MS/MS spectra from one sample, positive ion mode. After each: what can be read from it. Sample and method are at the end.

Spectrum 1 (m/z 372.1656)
strong (>30%): 114.091 210.149 [C12H20NO2+ (C5H6O6 lost)] 228.160 [C12H22NO3+ (C5H4O5 lost)] 273.113 [C16H17O4+ (CH9NO4 lost)] 291.123 [C16H19O5+ (CH7NO3 lost)] 319.118 [C17H19O6+ (2 H2O + NH3 lost)] 337.129 [C17H21O7+ (H2O + NH3 lost)] 355.140 [C17H23O8+ (NH3 lost)]
medium (5-30%): 100.112 111.044 [C6H7O2+] 128.071 182.154 [C11H20NO+ (C6H6O7 lost)] 203.107 [C13H15O2+ (C4H11NO6 lost)] 227.176 231.102 [C14H15O3+ (C3H11NO5 lost)] 245.118 [C15H17O3+ (C2H9NO5 lost)] 245.186 259.097 [C15H15O4+ (C2H11NO4 lost)] 277.108 [C15H17O5+ (C2H9NO3 lost)] 301.108 [C17H17O5+ (H9NO3 lost)] 309.098 [C15H17O7+ (C2H9NO lost)] 309.134 [C16H21O6+ (CH5NO2 lost)] 319.155 337.092 337.166 337.213 354.237 355.222
ID: Composition C17H26NO8+; not identified further. Elutes at 231 s.

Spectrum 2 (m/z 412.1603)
strong (>30%): 285.113 [C17H17O4+ (C2H9NO5 lost)] 313.107 [C18H17O5+ (CH9NO4 lost)] 313.144 331.118 [C18H19O6+ (CH7NO3 lost)] 331.155 349.129 [C18H21O7+ (CH5NO2 lost)] 359.113 [C19H19O7+ (2 H2O + NH3 lost)] 359.150 377.124 [C19H21O8+ (H2O + NH3 lost)] 377.162 394.148 395.136
medium (5-30%): 227.108 [C15H15O2+ (C4H11NO7 lost)] 239.107 [C16H15O2+ (C3H11NO7 lost)] 241.123 [C16H17O2+ (C3H9NO7 lost)] 243.102 [C15H15O3+ (C4H11NO6 lost)] 257.117 [C16H17O3+ (C3H9NO6 lost)] 267.102 [C17H15O3+ (C2H11NO6 lost)] 269.118 [C17H17O3+ (C2H9NO6 lost)] 271.097 [C16H15O4+ (C3H11NO5 lost)] 287.128 [C17H19O4+ (C2H7NO5 lost)] 303.123 [C17H19O5+ (C2H7NO4 lost)] 317.103 [C17H17O6+ (C2H9NO3 lost)] 341.102 [C19H17O6+ (H9NO3 lost)] 341.139 376.139 [C19H22NO7+ (2 H2O lost)] 395.176 412.161 [precursor]
ID: C19H26NO9+; most likely C19H22O9 as [M+NH4]+. No structure assigned. Elutes at 232 s.

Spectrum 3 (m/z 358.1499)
strong (>30%): 259.097 [C15H15O4+ (CH9NO4 lost)] 277.107 [C15H17O5+ (CH7NO3 lost)] 295.118 [C15H19O6+ (CH5NO2 lost)] 305.102 [C16H17O6+ (2 H2O + NH3 lost)] 305.138 323.113 [C16H19O7+ (H2O + NH3 lost)] 323.149 341.123 [C16H21O8+ (NH3 lost)]
medium (5-30%): 89.060 [C4H9O2+] 133.086 [C6H13O3+] 173.096 [C12H13O+ (C4H11NO7 lost)] 187.112 [C13H15O+ (C3H9NO7 lost)] 189.091 [C12H13O2+ (C4H11NO6 lost)] 203.107 [C13H15O2+ (C3H9NO6 lost)] 215.107 [C14H15O2+ (C2H9NO6 lost)] 217.086 [C13H13O3+ (C3H11NO5 lost)] 217.122 [C14H17O2+ (C2H7NO6 lost)] 231.102 [C14H15O3+ (C2H9NO5 lost)] 233.117 [C14H17O3+ (C2H7NO5 lost)] 235.097 [C13H15O4+ (C3H9NO4 lost)] 249.113 [C14H17O4+ (C2H7NO4 lost)] 259.133 263.092 [C14H15O5+ (C2H9NO3 lost)] 277.143 281.102 [C14H17O6+ (C2H7NO2 lost)] 287.092 [C16H15O5+ (H9NO3 lost)] 287.128 341.160
ID: Composition C16H24NO8+; not identified further. Elutes at 232 s.

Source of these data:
Source given for the study: environmental samples
Acquired on: Q Exactive
Study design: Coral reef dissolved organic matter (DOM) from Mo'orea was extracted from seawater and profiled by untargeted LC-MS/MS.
Method: Q Exactive LC-MS/MS, PPL extract
Setting: coral reef, Mo'orea
Material: seawater DOM (PPL extract)
Dataset: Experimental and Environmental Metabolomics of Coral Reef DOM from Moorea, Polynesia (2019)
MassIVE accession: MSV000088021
